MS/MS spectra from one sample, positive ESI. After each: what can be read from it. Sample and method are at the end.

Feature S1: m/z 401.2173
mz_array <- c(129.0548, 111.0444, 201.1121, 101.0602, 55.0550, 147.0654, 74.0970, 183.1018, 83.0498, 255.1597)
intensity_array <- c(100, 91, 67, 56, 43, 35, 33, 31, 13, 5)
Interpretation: The ion is C20H33O8+. Likely class: Carboxylic acids and derivatives. Observed at 543 s.
Assigned peaks: 55.0550 C4H7+; 83.0498 C5H7O+; 101.0602 C5H9O2+; 111.0444 C6H7O2+; 129.0548 C6H9O3+; 147.0654 C6H11O4+; 183.1018 C10H15O3+; 201.1121 C10H17O4+; 255.1597 C14H23O4+

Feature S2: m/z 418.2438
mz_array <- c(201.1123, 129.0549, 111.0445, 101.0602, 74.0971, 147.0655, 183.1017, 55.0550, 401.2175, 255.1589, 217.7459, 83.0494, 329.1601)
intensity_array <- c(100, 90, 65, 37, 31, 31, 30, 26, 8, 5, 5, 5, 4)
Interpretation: The ion is C20H36NO8+. Observed at 544 s.
Assigned peaks: 55.0550 C4H7+; 83.0494 C5H7O+; 101.0602 C5H9O2+; 111.0445 C6H7O2+; 129.0549 C6H9O3+; 147.0655 C6H11O4+; 183.1017 C10H15O3+; 201.1123 C10H17O4+; 329.1601 C16H25O7+; 401.2175 C20H33O8+

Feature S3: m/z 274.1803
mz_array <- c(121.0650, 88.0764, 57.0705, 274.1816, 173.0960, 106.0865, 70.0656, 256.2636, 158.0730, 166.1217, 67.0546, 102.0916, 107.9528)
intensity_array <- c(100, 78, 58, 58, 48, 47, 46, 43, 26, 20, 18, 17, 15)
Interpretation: Likely formula C17H23NO2 ([M+H]+, ion C17H24NO2+). Likely class: Phenol ethers. Observed at 548 s.
Assigned peaks: 57.0705 C4H9+; 67.0546 C5H7+; 70.0656 C4H8N+; 88.0764 C4H10NO+; 102.0916 C5H12NO+; 106.0865 C4H12NO2+; 121.0650 C8H9O+; 158.0730 C11H10O+•; 173.0960 C12H13O+; 274.1816 precursor
Structure candidates for C17H23NO2 [M+H]+, most likely first: 6-(4-methoxyphenyl)-N-(2-methylpropyl)hexa-3,5-dienamide, COc1ccc(C=CC=CCC(=O)NCC(C)C)cc1 0.39; none of these 0.61

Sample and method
Source given for the study: environmental samples
MS platform: Q Exactive HF
Preparation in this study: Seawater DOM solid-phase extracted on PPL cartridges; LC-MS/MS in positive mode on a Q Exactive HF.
Sample metadata: material: seawater dissolved organic matter; method: LC-MS/MS positive mode, Q Exactive HF; setting: incubation experiment E2; extract: PPL solid-phase extraction
Dataset: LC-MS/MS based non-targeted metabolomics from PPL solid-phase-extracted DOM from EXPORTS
Tags: DOM, LC-MS/MS
